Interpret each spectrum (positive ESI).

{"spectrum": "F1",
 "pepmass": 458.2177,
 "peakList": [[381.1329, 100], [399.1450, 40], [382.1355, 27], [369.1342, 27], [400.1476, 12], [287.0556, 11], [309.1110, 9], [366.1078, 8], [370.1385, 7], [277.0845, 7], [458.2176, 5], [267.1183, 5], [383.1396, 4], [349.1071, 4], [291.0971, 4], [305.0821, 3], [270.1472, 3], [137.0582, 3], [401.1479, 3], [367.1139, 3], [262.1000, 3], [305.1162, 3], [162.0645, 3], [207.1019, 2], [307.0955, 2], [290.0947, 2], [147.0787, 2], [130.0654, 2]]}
No confident match or formula. RT 241 s.

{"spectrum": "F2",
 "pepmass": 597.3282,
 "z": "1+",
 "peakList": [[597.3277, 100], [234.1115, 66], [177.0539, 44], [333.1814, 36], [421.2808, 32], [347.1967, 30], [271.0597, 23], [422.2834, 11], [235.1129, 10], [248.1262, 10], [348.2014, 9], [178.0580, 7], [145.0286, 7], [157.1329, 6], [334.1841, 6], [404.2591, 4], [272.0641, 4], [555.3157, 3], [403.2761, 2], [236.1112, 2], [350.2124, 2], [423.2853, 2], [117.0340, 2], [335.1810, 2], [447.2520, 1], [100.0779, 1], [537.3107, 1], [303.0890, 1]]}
Likely formula C32H44N4O7 ([M+H]+, ion C32H45N4O7+). RT 243 s.
Candidates for C32H44N4O7 [M+H]+, with the chance of each: COc1cc(C=CC(=O)NCCCNCCCCN(CCCNC(C)=O)C(=O)C=Cc2ccc(O)c(OC)c2)ccc1O (in silico) 0.07; COc1cc(C=CC(=O)NCCCNCCCCN(CCCNC(=O)C=Cc2ccc(O)c(OC)c2)C(C)=O)ccc1O (in silico) 0.05; other 0.88
Annotated peaks: m/z 597.3277 C32H45N4O7+ precursor; m/z 555.3157 C30H43N4O6+ (C2H2O lost); m/z 421.2808 C22H37N4O4+; m/z 404.2591 C27H34NO2+; m/z 347.1967 C19H27N2O4+; m/z 333.1814 C18H25N2O4+; m/z 271.0597 C15H11O5+; m/z 234.1115 C13H16NO3+; m/z 177.0539 C10H9O3+; m/z 157.1329 C8H17N2O+; m/z 145.0286 C9H5O2+

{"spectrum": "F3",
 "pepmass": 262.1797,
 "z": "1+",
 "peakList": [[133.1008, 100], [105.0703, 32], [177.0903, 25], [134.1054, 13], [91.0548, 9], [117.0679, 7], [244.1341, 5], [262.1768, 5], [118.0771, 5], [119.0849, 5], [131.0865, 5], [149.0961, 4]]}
Ion formula C16H24NO2+; adduct and structure open. RT 250 s.
Annotated peaks: m/z 177.0903 C11H13O2+ (C5H11N lost); m/z 149.0961 C10H13O+; m/z 133.1008 C10H13+; m/z 119.0849 C9H11+; m/z 105.0703 C8H9+; m/z 91.0548 C7H7+

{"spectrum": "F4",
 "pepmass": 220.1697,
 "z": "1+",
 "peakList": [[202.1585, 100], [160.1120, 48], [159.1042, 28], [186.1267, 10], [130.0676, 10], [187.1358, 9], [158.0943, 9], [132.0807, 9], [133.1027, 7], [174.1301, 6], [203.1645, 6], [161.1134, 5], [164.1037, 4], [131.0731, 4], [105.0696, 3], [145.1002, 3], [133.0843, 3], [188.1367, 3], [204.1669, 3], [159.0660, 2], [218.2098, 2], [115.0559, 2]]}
Likely formula C14H21NO ([M+H]+, ion C14H22NO+). RT 253 s.
Annotated peaks: m/z 202.1585 C14H20N+ (H2O lost); m/z 186.1267 C13H16N+ (CH6O lost); m/z 160.1120 C11H14N+ (C3H8O lost); m/z 159.1042 C11H13N+•; m/z 132.0807 C9H10N+ (C5H12O lost)

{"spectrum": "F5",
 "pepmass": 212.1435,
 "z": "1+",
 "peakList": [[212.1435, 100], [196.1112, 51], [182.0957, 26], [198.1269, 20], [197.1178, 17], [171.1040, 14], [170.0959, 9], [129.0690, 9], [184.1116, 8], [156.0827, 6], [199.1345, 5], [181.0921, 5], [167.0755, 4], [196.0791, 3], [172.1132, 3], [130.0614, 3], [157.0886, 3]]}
Likely formula C15H17N ([M+H]+, ion C15H18N+). RT 258 s.
Annotated peaks: m/z 212.1435 C15H18N+ precursor; m/z 198.1269 C14H16N+ (CH2 lost); m/z 196.1112 C14H14N+ (CH4 lost); m/z 184.1116 C13H14N+ (C2H4 lost); m/z 182.0957 C13H12N+ (C2H6 lost); m/z 171.1040 C12H13N+•; m/z 170.0959 C12H12N+ (C3H6 lost); m/z 129.0690 C10H9+ (C5H9N lost)

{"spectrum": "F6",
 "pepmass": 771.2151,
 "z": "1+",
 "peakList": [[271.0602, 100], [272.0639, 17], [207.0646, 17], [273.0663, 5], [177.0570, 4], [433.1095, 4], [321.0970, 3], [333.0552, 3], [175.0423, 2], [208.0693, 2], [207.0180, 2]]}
Ion formula C37H39O18+; adduct and structure open. RT 260 s.
Annotated peaks: m/z 271.0602 C15H11O5+; m/z 207.0646 C11H11O4+

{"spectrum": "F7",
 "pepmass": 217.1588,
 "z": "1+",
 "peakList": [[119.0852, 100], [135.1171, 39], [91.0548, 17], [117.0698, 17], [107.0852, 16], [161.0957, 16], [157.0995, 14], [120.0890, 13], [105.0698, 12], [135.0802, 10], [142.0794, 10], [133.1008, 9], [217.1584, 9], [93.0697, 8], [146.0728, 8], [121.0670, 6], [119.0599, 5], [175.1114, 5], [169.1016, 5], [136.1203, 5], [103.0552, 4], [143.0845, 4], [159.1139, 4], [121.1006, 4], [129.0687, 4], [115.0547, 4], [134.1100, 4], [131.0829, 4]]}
Ion formula C15H21O+; adduct and structure open. RT 271 s.
Candidates for C15H20O [M+H]+, with the chance of each: ar-Turmerone, CC(C)=CC(=O)CC(C)c1ccc(C)cc1 0.10; other 0.90
Annotated peaks: m/z 217.1584 C15H21O+ precursor; m/z 175.1114 C12H15O+ (C3H6 lost); m/z 169.1016 C13H13+ (C2H8O lost); m/z 161.0957 C11H13O+ (C4H8 lost); m/z 135.1171 C10H15+ (C5H6O lost); m/z 135.0802 C9H11O+ (C6H10 lost); m/z 133.1008 C10H13+ (C5H8O lost); m/z 119.0852 C9H11+ (C6H10O lost); m/z 117.0698 C9H9+; m/z 107.0852 C8H11+; m/z 105.0698 C8H9+; m/z 103.0552 C8H7+; m/z 93.0697 C7H9+; m/z 91.0548 C7H7+

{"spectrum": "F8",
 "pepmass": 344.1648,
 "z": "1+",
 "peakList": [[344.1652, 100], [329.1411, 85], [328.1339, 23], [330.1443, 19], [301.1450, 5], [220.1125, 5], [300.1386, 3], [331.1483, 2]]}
Best ion formula, uncertain: C23H22NO2+. RT 277 s.
Annotated peaks: m/z 344.1652 C23H22NO2+ precursor; m/z 329.1411 C22H19NO2+•; m/z 328.1339 C22H18NO2+ (CH4 lost); m/z 220.1125 C16H14N+

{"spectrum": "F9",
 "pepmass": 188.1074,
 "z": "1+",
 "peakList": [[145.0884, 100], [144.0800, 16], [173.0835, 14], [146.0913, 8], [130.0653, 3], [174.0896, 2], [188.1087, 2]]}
Likely formula C12H13NO ([M+H]+, ion C12H14NO+). RT 280 s.
Annotated peaks: m/z 188.1087 C12H14NO+ precursor; m/z 173.0835 C11H11NO+•; m/z 145.0884 C10H11N+•; m/z 144.0800 C10H10N+ (C2H4O lost)

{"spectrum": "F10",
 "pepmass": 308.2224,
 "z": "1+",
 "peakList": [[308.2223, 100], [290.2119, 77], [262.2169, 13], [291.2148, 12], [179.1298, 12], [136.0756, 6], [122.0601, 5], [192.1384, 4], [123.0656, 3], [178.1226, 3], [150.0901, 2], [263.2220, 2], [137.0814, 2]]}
Likely formula C18H29NO3 ([M+H]+, ion C18H30NO3+). RT 284 s.
Annotated peaks: m/z 308.2223 C18H30NO3+ precursor; m/z 290.2119 C18H28NO2+ (H2O lost); m/z 262.2169 C17H28NO+ (CH2O2 lost); m/z 192.1384 C12H18NO+; m/z 179.1298 C11H17NO+•; m/z 136.0756 C8H10NO+; m/z 122.0601 C7H8NO+

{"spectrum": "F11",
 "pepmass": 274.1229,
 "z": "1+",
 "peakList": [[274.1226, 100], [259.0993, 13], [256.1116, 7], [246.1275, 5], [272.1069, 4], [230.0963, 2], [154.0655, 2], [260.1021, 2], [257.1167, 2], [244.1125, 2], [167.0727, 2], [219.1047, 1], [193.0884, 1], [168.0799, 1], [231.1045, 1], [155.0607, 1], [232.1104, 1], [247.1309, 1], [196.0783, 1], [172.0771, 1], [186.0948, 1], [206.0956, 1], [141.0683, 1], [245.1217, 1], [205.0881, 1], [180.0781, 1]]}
Ion formula C19H16NO+; adduct and structure open. RT 285 s.
Annotated peaks: m/z 274.1226 C19H16NO+ precursor; m/z 259.0993 C18H13NO+•; m/z 256.1116 C19H14N+ (H2O lost); m/z 246.1275 C18H16N+ (CO lost); m/z 244.1125 C18H14N+ (CH2O lost); m/z 230.0963 C17H12N+ (C2H4O lost); m/z 206.0956 C15H12N+ (C4H4O lost); m/z 168.0799 C12H10N+; m/z 167.0727 C12H9N+•; m/z 154.0655 C11H8N+

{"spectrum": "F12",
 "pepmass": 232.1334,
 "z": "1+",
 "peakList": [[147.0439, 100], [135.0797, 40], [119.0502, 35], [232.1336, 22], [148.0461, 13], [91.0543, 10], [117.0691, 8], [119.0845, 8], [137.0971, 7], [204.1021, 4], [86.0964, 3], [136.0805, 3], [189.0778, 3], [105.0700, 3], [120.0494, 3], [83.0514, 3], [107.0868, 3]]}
Ion formula C14H18NO2+; adduct and structure open. RT 289 s.
Annotated peaks: m/z 232.1336 C14H18NO2+ precursor; m/z 147.0439 C9H7O2+ (C5H11N lost); m/z 135.0797 C9H11O+ (C5H7NO lost); m/z 119.0845 C9H11+; m/z 117.0691 C9H9+; m/z 91.0543 C7H7+

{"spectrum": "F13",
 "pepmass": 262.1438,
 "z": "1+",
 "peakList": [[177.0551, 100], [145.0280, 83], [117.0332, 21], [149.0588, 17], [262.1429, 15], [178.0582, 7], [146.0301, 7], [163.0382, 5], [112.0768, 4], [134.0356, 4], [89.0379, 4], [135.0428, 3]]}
Ion formula C15H20NO3+; adduct and structure open. RT 290 s.
Annotated peaks: m/z 262.1429 C15H20NO3+ precursor; m/z 177.0551 C10H9O3+ (C5H11N lost); m/z 163.0382 C9H7O3+ (C6H13N lost); m/z 149.0588 C9H9O2+; m/z 145.0280 C9H5O2+; m/z 117.0332 C8H5O+

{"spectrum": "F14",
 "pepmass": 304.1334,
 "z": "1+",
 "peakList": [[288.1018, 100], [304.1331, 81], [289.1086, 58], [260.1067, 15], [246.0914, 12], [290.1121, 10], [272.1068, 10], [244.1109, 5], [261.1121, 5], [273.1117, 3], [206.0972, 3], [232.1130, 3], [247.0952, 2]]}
Ion formula C20H18NO2+; adduct and structure open. RT 292 s.
Annotated peaks: m/z 304.1331 C20H18NO2+ precursor; m/z 289.1086 C19H15NO2+•; m/z 288.1018 C19H14NO2+ (CH4 lost); m/z 272.1068 C19H14NO+ (CH4O lost); m/z 260.1067 C18H14NO+ (C2H4O lost); m/z 246.0914 C17H12NO+ (C3H6O lost)

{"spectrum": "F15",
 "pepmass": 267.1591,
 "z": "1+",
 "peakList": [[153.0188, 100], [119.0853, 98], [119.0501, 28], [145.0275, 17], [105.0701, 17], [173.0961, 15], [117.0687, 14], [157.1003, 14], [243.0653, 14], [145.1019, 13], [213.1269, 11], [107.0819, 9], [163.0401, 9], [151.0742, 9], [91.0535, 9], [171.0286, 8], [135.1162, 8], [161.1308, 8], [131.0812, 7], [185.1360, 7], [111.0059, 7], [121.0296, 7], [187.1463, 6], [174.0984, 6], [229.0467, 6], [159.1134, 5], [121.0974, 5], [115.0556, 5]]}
Ion formula C15H23O4+; adduct and structure open. RT 294 s.
Annotated peaks: m/z 213.1269 C15H17O+ (3 H2O lost); m/z 173.0961 C12H13O+ (C3H10O3 lost); m/z 157.1003 C12H13+; m/z 153.0188 C7H5O4+; m/z 145.1019 C11H13+; m/z 145.0275 C9H5O2+; m/z 135.1162 C10H15+; m/z 119.0853 C9H11+; m/z 119.0501 C8H7O+; m/z 105.0701 C8H9+; m/z 91.0535 C7H7+

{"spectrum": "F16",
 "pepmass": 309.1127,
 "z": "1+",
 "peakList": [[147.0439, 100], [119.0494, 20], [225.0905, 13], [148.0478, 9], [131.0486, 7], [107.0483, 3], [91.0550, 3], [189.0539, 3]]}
Putatively Bisdemethoxycurcumin (C19H16O4, [M+H]+): O=C(C=Cc1ccc(O)cc1)CC(=O)C=Cc1ccc(O)cc1. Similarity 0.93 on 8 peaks. RT 298 s.
Annotated peaks: m/z 225.0905 C15H13O2+ (C4H4O2 lost); m/z 189.0539 C11H9O3+ from *C(=O)CC(=O)C=Cc1ccc(O)cc1; m/z 147.0439 C9H7O2+ coumaroyl acylium; m/z 131.0486 C9H7O+; m/z 119.0494 C8H7O+ from *C=Cc1ccc(O)cc1; m/z 107.0483 C7H7O+; m/z 91.0550 C7H7+ benzyl/tropylium

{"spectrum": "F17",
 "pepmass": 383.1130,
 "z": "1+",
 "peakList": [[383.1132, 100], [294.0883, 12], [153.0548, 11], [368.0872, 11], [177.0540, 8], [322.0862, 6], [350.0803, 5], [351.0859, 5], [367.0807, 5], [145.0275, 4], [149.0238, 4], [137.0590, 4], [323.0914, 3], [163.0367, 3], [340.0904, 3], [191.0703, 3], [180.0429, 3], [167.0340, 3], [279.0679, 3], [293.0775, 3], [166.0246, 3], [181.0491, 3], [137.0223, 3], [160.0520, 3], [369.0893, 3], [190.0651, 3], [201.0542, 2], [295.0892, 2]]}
Likely formula C21H18O7 ([M+H]+, ion C21H19O7+). RT 300 s.
Candidates for C21H18O7 [M+H]+, with the chance of each: COc1cc(C=CC2=CC(=O)C(=Cc3cc(O)c(O)c(OC)c3)O2)ccc1O 0.47; other 0.53
Annotated peaks: m/z 383.1132 C21H19O7+ precursor; m/z 367.0807 C20H15O7+ (CH4 lost); m/z 351.0859 C20H15O6+ (CH4O lost); m/z 323.0914 C19H15O5+ (C2H4O2 lost); m/z 294.0883 C18H14O4+•; m/z 201.0542 C12H9O3+; m/z 191.0703 C11H11O3+; m/z 181.0491 C9H9O4+; m/z 177.0540 C10H9O3+; m/z 167.0340 C8H7O4+; m/z 160.0520 C10H8O2+•; m/z 153.0548 C8H9O3+; m/z 149.0238 C8H5O3+; m/z 145.0275 C9H5O2+; m/z 137.0590 C8H9O2+; m/z 137.0223 C7H5O3+

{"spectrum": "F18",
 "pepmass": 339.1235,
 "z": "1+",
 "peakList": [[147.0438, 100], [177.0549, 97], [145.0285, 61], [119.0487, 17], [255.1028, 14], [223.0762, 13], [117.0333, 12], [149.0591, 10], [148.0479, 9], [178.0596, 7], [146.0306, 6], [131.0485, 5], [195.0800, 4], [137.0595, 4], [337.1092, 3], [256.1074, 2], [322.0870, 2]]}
Putatively Demethoxycurcumin (C20H18O5, [M+H]+): COc1cc(C=CC(=O)CC(=O)C=Cc2ccc(O)cc2)ccc1O. RT 302 s.
Annotated peaks: m/z 223.0762 C15H11O2+; m/z 195.0800 C14H11O+; m/z 177.0549 C10H9O3+ feruloyl acylium; m/z 149.0591 C9H9O2+; m/z 147.0438 C9H7O2+ coumaroyl acylium; m/z 145.0285 C9H5O2+; m/z 137.0595 C8H9O2+; m/z 131.0485 C9H7O+; m/z 119.0487 C8H7O+ from *C=Cc1ccc(O)cc1; m/z 117.0333 C8H5O+

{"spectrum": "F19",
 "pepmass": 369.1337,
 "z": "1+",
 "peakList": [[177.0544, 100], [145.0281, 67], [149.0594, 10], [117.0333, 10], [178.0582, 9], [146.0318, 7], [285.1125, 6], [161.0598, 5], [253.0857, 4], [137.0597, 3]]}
Neutral formula C21H20O6 ([M+H]+); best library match curcumin, SMILES COc1cc(C=CC(=O)CC(=O)C=Cc2ccc(O)c(OC)c2)ccc1O. RT 307 s.
Annotated peaks: m/z 285.1125 C17H17O4+ (C4H4O2 lost); m/z 253.0857 C16H13O3+; m/z 177.0544 C10H9O3+ feruloyl acylium; m/z 161.0598 C10H9O2+; m/z 149.0594 C9H9O2+ from *C=Cc1ccc(O)c(OC)c1; m/z 145.0281 C9H5O2+; m/z 137.0597 C8H9O2+; m/z 117.0333 C8H5O+

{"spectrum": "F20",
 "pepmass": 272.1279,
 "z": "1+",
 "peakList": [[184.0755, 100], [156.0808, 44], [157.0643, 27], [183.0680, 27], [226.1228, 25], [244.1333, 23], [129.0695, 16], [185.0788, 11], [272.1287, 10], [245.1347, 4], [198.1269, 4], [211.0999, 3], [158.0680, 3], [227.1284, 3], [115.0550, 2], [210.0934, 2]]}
Best formula C16H17NO3 as [M+H]+; not identified further. RT 308 s.
Annotated peaks: m/z 272.1287 C16H18NO3+ precursor; m/z 244.1333 C15H18NO2+ (CO lost); m/z 226.1228 C15H16NO+ (CH2O2 lost); m/z 198.1269 C14H16N+ (C2H2O3 lost); m/z 184.0755 C12H10NO+ (C4H8O2 lost); m/z 183.0680 C12H9NO+•; m/z 157.0643 C11H9O+; m/z 156.0808 C11H10N+; m/z 129.0695 C10H9+

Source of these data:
Source given for the study: food metagenome
Acquired on: maXis
Study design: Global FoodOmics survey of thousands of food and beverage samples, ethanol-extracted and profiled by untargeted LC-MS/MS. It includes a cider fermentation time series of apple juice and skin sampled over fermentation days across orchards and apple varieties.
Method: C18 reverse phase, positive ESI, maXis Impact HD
Extract: ethanol-water
Material: food
Title: GFOP - Food - Plate1-26;28
